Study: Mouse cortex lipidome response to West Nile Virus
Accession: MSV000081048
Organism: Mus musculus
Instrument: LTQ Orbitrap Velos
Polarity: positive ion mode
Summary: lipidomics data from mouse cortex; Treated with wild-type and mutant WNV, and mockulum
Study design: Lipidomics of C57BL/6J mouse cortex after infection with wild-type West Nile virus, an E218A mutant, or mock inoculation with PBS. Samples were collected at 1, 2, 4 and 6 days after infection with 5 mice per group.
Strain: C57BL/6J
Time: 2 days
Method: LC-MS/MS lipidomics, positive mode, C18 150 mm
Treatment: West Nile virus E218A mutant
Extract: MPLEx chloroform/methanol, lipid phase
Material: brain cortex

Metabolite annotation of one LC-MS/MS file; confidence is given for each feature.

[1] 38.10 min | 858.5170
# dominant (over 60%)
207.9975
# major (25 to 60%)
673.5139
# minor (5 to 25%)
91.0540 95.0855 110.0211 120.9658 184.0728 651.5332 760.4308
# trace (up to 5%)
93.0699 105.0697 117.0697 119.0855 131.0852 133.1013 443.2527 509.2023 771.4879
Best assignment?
Assigned ions: 207.9975 C3H8NNaO6P+, 91.0540 C7H7+. C46H78NNaO10P+; most likely C46H78NO10P as [M+Na]+. No structure assigned. Estimated probability 0.96.

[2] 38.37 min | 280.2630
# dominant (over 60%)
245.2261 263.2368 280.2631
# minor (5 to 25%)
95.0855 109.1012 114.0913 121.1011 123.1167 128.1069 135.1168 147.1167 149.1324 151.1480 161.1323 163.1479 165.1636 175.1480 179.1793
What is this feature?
Fragments: 263.2368 C18H31O+, 245.2261 C18H29+, 149.1324 C11H17+, 123.1167 C9H15+, 109.1012 C8H13+, 95.0855 C7H11+. Composition C18H34NO+; not identified further. Estimated probability 1.00.

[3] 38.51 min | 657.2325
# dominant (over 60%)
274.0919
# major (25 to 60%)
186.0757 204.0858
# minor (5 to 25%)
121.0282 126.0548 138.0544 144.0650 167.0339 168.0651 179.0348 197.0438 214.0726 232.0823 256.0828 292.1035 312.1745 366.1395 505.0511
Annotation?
Peaks explained: 274.0919 C11H16NO7+, 204.0858 C8H14NO5+, 186.0757 C8H12NO4+, 138.0544 C7H8NO2+. Putatively 3'-SLN (C25H42N2O19, [M+H-H2O]+): C(O)C1OC(OC2C(CO)OC(O)C(NC(C)=O)C2O)C(O)C(OC2(C(=O)O)CC(O)C(NC(C)=O)C(C(O)C(O)CO)O2)C1O Alternative with the same formula: 6'-SLN (CC(=O)NC1C(O)OC(CO)C(OC2OC(COC3(C(=O)O)CC(O)C(NC(C)=O)C(C(O)C(O)CO)O3)C(O)C(O)C2O)C1O).

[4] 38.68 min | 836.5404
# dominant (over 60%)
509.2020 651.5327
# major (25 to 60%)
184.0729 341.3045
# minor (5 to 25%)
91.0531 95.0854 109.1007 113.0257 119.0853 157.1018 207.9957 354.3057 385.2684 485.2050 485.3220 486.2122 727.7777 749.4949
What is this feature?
Fragment formulas: 485.3220 C23H50O8P+, 341.3045 C21H41O3+, 157.1018 C12H13+, 119.0853 C9H11+, 109.1007 C8H13+, 95.0854 C7H11+. Fragments are those of a phosphatidylserine. Mass fits PS 40:6, C46H78NO10P, as [M+H]+.

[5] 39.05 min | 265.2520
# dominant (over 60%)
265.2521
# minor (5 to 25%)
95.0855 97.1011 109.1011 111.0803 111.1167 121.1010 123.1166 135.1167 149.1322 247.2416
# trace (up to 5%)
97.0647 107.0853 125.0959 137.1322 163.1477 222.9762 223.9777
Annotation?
Assigned ions: 247.2416 C18H31+, 135.1167 C10H15+, 111.1167 C8H15+, 109.1011 C8H13+, 97.1011 C7H13+, 95.0855 C7H11+. Composition C18H33O+; not identified further. Class: Fatty Acyls. Estimated probability 1.00.

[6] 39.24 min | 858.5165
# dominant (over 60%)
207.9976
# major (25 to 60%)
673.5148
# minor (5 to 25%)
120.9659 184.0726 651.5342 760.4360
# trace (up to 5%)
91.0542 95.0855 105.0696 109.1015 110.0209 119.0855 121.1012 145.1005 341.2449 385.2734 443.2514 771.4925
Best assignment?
C46H78NNaO10P+; most likely C46H78NO10P as [M+Na]+. No structure assigned. Class: Glycerophospholipids. Estimated probability 0.96.

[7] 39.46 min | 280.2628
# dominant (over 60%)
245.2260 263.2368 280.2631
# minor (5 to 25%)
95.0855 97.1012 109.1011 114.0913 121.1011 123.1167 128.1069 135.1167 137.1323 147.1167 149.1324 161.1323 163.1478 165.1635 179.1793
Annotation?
Assigned ions: 263.2368 C18H31O+, 245.2260 C18H29+, 165.1635 C12H21+, 123.1167 C9H15+, 109.1011 C8H13+, 95.0855 C7H11+. Composition C18H34NO+; not identified further. Estimated probability 1.00.

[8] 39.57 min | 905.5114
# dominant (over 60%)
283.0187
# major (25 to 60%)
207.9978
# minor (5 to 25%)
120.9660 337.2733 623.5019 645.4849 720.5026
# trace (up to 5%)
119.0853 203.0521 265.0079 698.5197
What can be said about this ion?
Main product ions: 337.2733 C21H37O3+, 283.0187 C6H13NaO9P+, 265.0079 C6H11NaO8P+. Lipid PI 38:6 (C47H79O13P, [M+Na]+); chains and positions are not fixed. Estimated probability 0.93.

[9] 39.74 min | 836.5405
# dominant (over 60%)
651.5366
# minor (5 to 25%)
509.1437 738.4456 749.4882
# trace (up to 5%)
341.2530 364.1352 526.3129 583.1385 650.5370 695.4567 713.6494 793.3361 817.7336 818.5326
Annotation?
Level 3: PS 40:6 | C46H78NO10P | [M+H]+.

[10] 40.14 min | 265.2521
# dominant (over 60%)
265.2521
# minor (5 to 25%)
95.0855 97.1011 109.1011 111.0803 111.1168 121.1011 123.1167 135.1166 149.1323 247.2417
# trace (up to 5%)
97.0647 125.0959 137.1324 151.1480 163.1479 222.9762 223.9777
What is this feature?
Composition C18H33O+; not identified further. Class: Fatty Acyls. Estimated probability 1.00.

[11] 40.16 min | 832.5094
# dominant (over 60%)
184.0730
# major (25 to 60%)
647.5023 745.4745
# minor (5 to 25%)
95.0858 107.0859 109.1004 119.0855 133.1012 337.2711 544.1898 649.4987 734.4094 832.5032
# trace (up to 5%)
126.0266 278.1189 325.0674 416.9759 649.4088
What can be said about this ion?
Lipid: PS 40:8 (C46H74NO10P, [M+H]+).

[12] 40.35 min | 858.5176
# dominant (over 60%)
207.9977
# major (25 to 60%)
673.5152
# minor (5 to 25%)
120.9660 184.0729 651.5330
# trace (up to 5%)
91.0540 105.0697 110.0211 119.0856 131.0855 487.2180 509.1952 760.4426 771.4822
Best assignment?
Fragment formulas: 207.9977 C3H8NNaO6P+, 110.0211 C3H5NNaO2+. C46H78NNaO10P+; most likely C46H78NO10P as [M+Na]+. No structure assigned. Class: Glycerophospholipids. Estimated probability 0.97.

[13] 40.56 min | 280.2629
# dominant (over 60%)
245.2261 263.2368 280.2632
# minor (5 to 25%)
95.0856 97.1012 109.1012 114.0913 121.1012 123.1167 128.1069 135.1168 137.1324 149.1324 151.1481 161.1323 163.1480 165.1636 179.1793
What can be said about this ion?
Peaks explained: 263.2368 C18H31O+, 245.2261 C18H29+, 109.1012 C8H13+. Composition C18H34NO+; not identified further. Estimated probability 1.00.

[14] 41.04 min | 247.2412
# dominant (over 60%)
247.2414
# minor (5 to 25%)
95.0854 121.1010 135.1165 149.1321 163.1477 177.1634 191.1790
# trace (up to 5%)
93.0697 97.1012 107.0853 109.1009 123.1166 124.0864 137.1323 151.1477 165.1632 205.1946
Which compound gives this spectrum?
Peaks explained: 177.1634 C13H21+, 163.1477 C12H19+, 149.1321 C11H17+, 135.1165 C10H15+, 121.1010 C9H13+, 95.0854 C7H11+. Composition C18H31+; not identified further. Estimated probability 1.00.

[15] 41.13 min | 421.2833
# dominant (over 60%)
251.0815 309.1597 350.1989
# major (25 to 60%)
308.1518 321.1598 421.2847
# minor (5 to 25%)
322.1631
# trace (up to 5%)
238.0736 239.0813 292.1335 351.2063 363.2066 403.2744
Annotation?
Peaks explained: 321.1598 C20H21N2O2+, 309.1597 C19H21N2O2+, 251.0815 C15H11N2O2+. C27H37N2O2+; most likely C27H36N2O2 as [M+H]+. No structure assigned. Class: Anthracenes. Estimated probability 0.99.
Possible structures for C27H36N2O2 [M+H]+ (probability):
  0.10 1-(2-ethylhexylamino)-4-(pentylamino)anthracene-9,10-dione, CCCCCNc1ccc(NCC(CC)CCCC)c2c1C(=O)c1ccccc1C2=O
  0.09 CCCCCCCCNc1ccc(NCCCCC)c2c1C(=O)c1ccccc1C2=O (in silico)
  0.09 CCCCC(CC)CNc1ccc(NCCC(C)C)c2c1C(=O)c1ccccc1C2=O
  0.72 other

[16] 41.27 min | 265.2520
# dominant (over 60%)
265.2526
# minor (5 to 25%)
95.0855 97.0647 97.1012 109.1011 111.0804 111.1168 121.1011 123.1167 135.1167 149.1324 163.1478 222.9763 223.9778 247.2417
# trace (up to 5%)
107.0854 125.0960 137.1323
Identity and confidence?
Fragment formulas: 247.2417 C18H31+, 135.1167 C10H15+, 121.1011 C9H13+, 109.1011 C8H13+, 97.1012 C7H13+, 95.0855 C7H11+. Composition C18H33O+; not identified further. Class: Fatty Acyls. Estimated probability 1.00.

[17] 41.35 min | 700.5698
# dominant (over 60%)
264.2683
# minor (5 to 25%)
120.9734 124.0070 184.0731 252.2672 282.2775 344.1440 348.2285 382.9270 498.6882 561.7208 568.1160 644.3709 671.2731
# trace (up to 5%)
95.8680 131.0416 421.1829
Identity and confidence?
Peaks explained: 282.2775 C18H36NO+, 264.2683 C18H34N+, 252.2672 C17H34N+. HexCer 18:1;O2/16:0, C40H77NO8, [M+H]+; hexosylceramide by its class-specific fragments.

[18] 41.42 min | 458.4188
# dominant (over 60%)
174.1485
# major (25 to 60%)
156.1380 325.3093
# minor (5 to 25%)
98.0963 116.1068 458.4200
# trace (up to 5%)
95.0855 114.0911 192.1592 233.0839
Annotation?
Main product ions: 325.3093 C21H41O2+, 174.1485 C9H20NO2+. C27H56NO4+; most likely C27H55NO4 as [M+H]+. No structure assigned. Class: Fatty Acyls. Estimated probability 0.94.
Possible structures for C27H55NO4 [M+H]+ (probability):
  0.10 CCCCCCCCCCCCCCCCCC(=O)OC(C)CN(CC(C)O)CC(C)O (in silico)
  0.90 other

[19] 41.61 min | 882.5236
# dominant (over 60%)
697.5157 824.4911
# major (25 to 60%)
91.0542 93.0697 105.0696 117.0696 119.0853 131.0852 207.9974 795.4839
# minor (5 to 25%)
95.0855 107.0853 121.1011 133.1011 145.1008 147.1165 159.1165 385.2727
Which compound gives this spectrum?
Main product ions: 131.0852 C10H11+, 119.0853 C9H11+. Lipid: PS 44:11 (C50H76NO10P, [M+H]+).

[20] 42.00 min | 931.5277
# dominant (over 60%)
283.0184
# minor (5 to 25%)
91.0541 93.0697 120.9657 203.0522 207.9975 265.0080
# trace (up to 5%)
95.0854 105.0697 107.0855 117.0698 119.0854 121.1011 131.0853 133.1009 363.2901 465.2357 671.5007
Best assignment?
Main product ions: 283.0184 C6H13NaO9P+, 265.0080 C6H11NaO8P+, 203.0522 C6H12NaO6+, 91.0541 C7H7+. C49H81NaO13P+; most likely C49H81O13P as [M+Na]+. No structure assigned. Class: Glycerophospholipids. Estimated probability 0.99.

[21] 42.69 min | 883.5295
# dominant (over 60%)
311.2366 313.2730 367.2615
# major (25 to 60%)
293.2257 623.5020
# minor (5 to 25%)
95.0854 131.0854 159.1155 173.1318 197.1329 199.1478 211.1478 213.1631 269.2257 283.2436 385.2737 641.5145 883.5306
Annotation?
Peaks explained: 385.2737 C25H37O3+, 313.2730 C19H37O3+, 311.2366 C22H31O+, 293.2257 C22H29+, 269.2257 C20H29+, 131.0854 C10H11+. Lipid PI 38:6 (C47H79O13P, [M+H]+); chains and positions are not fixed. Estimated probability 0.95.

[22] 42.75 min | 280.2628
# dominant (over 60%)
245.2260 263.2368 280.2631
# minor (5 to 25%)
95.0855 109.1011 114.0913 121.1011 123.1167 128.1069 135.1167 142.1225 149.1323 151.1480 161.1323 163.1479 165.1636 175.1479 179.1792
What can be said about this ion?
Main product ions: 263.2368 C18H31O+, 245.2260 C18H29+, 109.1011 C8H13+, 95.0855 C7H11+. Composition C18H34NO+; not identified further. Estimated probability 0.99.

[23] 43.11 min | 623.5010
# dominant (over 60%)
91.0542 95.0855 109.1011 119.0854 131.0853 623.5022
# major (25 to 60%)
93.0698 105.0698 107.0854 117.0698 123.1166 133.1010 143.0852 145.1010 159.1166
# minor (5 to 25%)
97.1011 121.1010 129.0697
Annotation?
Fragments: 131.0853 C10H11+, 119.0854 C9H11+, 109.1011 C8H13+, 95.0855 C7H11+, 93.0698 C7H9+, 91.0542 C7H7+. C41H67O4+; most likely C41H68O5 as [M+H-H2O]+. No structure assigned. Class: Glycerolipids. Estimated probability 0.96.

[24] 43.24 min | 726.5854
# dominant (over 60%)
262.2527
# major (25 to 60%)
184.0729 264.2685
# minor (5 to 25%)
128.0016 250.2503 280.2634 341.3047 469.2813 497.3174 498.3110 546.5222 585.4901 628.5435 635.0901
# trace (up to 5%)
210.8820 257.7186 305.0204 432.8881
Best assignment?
Level 3: HexCer 36:2;O2 | C42H79NO8 | [M+H]+.

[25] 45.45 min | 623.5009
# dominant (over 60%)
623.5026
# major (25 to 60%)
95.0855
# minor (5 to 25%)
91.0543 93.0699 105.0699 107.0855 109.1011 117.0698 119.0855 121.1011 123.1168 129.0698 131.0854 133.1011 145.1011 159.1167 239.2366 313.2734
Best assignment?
Assigned ions: 131.0854 C10H11+, 119.0855 C9H11+, 117.0698 C9H9+, 109.1011 C8H13+, 95.0855 C7H11+, 91.0543 C7H7+. C41H67O4+; most likely C41H68O5 as [M+H-H2O]+. No structure assigned. Class: Glycerolipids. Estimated probability 0.96.

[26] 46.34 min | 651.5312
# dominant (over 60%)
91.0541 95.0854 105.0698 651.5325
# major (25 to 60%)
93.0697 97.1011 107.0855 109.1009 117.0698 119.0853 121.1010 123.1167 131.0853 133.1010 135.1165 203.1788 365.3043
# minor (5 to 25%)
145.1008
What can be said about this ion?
C43H71O4+; most likely C43H72O5 as [M+H-H2O]+. No structure assigned. Class: Glycerolipids. Estimated probability 0.92.

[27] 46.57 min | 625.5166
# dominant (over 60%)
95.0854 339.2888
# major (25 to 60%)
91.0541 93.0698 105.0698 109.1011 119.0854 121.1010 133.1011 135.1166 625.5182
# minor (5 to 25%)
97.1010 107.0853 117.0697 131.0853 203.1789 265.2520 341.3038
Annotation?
Main product ions: 339.2888 C21H39O3+, 121.1010 C9H13+, 119.0854 C9H11+, 95.0854 C7H11+. C41H69O4+; most likely C41H70O5 as [M+H-H2O]+. No structure assigned. Class: Glycerolipids. Estimated probability 0.98.

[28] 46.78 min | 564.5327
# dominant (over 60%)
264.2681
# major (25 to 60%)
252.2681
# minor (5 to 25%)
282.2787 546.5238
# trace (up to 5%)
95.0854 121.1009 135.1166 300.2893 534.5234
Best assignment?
Fragments: 264.2681 C18H34N+, 252.2681 C17H34N+. Fragments are those of a ceramide. Mass fits Cer 18:1;O2/18:1, C36H69NO3, as [M+H]+.

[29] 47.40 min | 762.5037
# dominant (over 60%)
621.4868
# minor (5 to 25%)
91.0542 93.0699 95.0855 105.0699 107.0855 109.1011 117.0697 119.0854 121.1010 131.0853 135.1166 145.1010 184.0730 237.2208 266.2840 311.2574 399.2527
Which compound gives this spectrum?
Fragments: 184.0730 C5H15NO4P+, 121.1010 C9H13+. Composition C43H73NO8P+; not identified further. Class: Glycerophospholipids. Estimated probability 1.00.
